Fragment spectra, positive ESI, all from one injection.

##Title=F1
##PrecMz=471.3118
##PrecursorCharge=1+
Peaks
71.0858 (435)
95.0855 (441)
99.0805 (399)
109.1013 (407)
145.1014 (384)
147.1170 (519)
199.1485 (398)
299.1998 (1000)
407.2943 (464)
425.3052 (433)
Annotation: Ion formula C29H43O5+; adduct and structure open. (p = 0.94). It comes off at 4.8 min.

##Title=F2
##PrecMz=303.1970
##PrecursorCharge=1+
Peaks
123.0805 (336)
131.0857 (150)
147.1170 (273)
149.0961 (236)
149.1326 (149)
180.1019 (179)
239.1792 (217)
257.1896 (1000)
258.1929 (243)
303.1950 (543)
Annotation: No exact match. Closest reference: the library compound, C=C1CCC2C(C)(C(=O)O)CCCC2(C)C1CCC(=CCO)CO ([M+H-H2O]+ 319.2268), shifted by -16.0313 (-CH4). That gives C19H27O3+. The scaffold is a hypothesis. It comes off at 4.8 min.

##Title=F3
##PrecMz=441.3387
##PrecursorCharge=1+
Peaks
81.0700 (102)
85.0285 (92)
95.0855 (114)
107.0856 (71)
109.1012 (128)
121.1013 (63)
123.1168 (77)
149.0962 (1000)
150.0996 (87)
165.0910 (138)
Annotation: Ion formula C29H45O3+; adduct and structure open. (p = 1.00). It comes off at 4.8 min.
Structure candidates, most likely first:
- 13'-hydroxy-alpha-tocotrienol, CC(=CCCC(C)=CCCC(C)=CCCC1(C)CCc2c(C)c(O)c(C)c(C)c2O1)CO as [M+H]+, p=0.10
- CC(C)C1=C2C3CCC4C(C)(CCC5C(C)(C)C(O)CCC54C)C3CCC2(C=O)CC1=O as [M+H]+, p=0.06
- CC(=CCCC(C)=CCCC(C)=CCCC(C)(O)CCc1c(C)c(O)c(C)c(C)c1O)CO as [M+H-H2O]+, p=0.04
- CC1C(=O)CCC2C3(C)CCC4CC5CC(C)(C)CCC5(C)CC4(C)C3C(=O)CC12C=O as [M+H]+, p=0.03
- other, p=0.77

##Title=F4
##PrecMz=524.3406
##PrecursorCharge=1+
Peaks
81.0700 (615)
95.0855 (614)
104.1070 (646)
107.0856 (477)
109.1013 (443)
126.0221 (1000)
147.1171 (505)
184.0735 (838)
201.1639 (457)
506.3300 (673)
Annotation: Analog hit: Taurodeoxycholic acid | CC(CCC(=O)NCCS(=O)(=O)O)C1CCC2C3CCC4CC(O)CCC4(C)C3CC(O)C12C | [M+H-H2O]+ | delta +42.0470 | +C3H6. That gives C29H50NO5S+. The scaffold is a hypothesis. It comes off at 4.9 min.

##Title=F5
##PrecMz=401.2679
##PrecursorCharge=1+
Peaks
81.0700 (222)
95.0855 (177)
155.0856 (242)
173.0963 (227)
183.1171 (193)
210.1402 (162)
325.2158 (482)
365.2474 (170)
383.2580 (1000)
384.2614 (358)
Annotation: Ion formula C25H37O4+; adduct and structure open. (p = 0.99). It comes off at 4.9 min.
Structure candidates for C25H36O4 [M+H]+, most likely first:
- Neocyclocitrinol C, CC(=CC(O)C(C)O)C1CCC2C3=CC(=O)C4CC(=CCC(O)C4)C3CCC12C, p=0.10
- Cyclocitrinol, CC(O)C=CC(C)(O)C1CCC2C3=CC(=O)C4CC(=CCC(O)C4)C3CCC21C, p=0.09
- Isocyclocitrinol B, CC=CC(O)C(C)(O)C1CCC2C3=CC(=O)C4CC(=CCC(O)C4)C3CCC21C, p=0.05
- other, p=0.76

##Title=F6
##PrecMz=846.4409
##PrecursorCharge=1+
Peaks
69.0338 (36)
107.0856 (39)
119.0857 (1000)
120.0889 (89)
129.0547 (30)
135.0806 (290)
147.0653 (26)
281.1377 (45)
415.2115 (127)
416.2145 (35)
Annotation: No annotation. It comes off at 4.9 min.

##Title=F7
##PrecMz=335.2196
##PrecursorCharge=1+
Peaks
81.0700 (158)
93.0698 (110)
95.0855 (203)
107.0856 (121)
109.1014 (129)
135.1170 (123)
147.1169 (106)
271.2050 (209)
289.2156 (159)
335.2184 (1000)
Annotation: [M+H]+ of C20H30O4; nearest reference C=CC1(C)CC(O)C2(CCC3C(C)(C(=O)O)CCCC3(C)C2=O)C1, or a close isomer. It comes off at 4.9 min.

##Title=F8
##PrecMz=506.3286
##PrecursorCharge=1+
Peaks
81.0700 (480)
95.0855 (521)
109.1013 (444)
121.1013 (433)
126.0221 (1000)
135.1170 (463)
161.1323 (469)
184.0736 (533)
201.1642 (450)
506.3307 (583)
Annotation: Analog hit: Taurochenodeoxycholic acid | CC(CCC(=O)NCCS(=O)(=O)O)C1CCC2C3C(O)CC4CC(O)CCC4(C)C3CCC12C | [M+H-2H2O]+ | delta +42.0470 | +C3H6. Ion formula C29H48NO4S+. The formula is firmer than the structure. It comes off at 4.9 min.

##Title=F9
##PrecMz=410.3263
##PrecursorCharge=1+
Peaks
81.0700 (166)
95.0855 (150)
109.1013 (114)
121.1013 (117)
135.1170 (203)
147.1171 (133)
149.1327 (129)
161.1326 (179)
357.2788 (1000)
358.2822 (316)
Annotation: Ion formula C24H44NO4+; adduct and structure open. Likely class: Steroids and steroid derivatives. (p = 1.00). It comes off at 5.0 min.

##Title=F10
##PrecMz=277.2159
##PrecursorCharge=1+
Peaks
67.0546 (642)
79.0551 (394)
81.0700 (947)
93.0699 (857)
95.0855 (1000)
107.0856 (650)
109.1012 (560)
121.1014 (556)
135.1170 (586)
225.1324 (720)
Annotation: Not annotated. It comes off at 5.0 min.

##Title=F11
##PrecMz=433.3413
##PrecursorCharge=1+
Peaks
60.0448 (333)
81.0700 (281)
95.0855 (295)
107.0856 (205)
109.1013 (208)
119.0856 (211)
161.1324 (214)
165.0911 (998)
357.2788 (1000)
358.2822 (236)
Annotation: Best formula C26H44N2O3 as [M+H]+; not identified further. It comes off at 5.0 min.

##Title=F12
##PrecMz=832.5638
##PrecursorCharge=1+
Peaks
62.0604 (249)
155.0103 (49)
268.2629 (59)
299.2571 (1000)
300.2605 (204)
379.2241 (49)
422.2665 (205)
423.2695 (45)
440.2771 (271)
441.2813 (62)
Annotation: No confident match or formula. It comes off at 5.0 min.

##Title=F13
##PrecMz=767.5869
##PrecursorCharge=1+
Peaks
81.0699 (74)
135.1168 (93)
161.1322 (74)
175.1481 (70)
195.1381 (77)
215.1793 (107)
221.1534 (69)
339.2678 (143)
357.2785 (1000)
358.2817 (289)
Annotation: Ion formula C48H79O7+; adduct and structure open. This ion alone may not settle the call. (p = 0.92). It comes off at 5.0 min.

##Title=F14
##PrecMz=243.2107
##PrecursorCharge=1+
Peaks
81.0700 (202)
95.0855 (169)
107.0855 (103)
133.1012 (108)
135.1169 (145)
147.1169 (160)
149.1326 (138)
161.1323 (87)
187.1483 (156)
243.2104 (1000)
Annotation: Ion formula C18H27+; adduct and structure open. (p = 1.00). It comes off at 5.0 min.

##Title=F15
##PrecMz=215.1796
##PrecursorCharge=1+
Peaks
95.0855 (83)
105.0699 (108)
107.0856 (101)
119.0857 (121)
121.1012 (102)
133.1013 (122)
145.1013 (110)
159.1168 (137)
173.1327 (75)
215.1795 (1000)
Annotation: Ion formula C16H23+; adduct and structure open. (p = 1.00). It comes off at 5.0 min.

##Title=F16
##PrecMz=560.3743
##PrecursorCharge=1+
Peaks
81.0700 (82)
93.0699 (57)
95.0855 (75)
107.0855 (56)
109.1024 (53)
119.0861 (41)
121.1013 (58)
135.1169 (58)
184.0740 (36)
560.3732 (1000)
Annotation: Formula only (level 4): ion C33H54NO4S+; adduct uncertain. It comes off at 5.1 min.

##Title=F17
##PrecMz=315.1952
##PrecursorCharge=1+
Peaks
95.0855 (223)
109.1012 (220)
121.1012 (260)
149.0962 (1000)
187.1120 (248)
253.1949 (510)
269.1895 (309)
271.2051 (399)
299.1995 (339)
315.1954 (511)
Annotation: Level 3: related to the [M+H]+ ion of 7-ethenyl-1,4a,7-trimethyl-6-oxo-2,3,4,8,8a,9,10,10a-octahydrophenanthrene-1-carboxylic acid, C=CC1(C)CC2CCC3C(C)(C(=O)O)CCCC3(C)C2=CC1=O, with -H2 (-2.0157 Da). That gives C20H26O3 ([M+H]+). Treat the relationship as a lead only. It comes off at 5.1 min.

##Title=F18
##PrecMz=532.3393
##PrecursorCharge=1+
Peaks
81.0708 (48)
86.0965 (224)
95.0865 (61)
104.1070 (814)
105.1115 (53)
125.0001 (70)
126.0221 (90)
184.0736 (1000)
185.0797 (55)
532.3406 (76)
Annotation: lysophosphatidylcholine; LPC 19:3; C27H50NO7P; [M+H]+. It comes off at 5.1 min.

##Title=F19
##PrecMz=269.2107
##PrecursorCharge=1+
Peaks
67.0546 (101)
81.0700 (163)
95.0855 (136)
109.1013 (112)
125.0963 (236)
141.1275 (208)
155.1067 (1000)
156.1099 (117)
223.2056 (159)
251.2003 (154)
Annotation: Ion formula C16H29O3+; adduct and structure open. (p = 0.99). It comes off at 5.2 min.

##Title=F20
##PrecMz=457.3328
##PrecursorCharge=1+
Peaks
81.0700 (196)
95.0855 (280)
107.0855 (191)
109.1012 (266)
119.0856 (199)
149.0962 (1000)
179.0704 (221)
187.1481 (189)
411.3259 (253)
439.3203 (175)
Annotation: Likely formula C29H44O4 ([M+H]+, ion C29H45O4+). (p = 0.86). It comes off at 5.2 min.
Structure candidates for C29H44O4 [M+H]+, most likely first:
- 30-Norhederagenin, C=C1CCC2(C(=O)O)CCC3(C)C(=CCC4C5(C)CCC(O)C(C)(CO)C5CCC43C)C2C1, p=0.11
- CC(C)=CCCC1=C2C(CC3(C)C2CC(O)C2C4(C)CCC(O)C(C)C4CCC23C)OC1=O, p=0.04
- other, p=0.85

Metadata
Source: Mus musculus
Instrument: Q-Exactive
Preparation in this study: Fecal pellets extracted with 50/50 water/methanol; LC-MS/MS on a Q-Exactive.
Material: feces
Time: collection 9
Treatment: intermittent hypoxia (IHH)
Extract: 50/50 water/methanol
Dose: 4 weeks
Setting: In chamber
Medium: high-fat diet
Cage: 10
Genotype: LDLR knockout
Latitude and longitude as deposited: 32.84 N, 117.26 W
Project: Mouse Fecal Metabolites
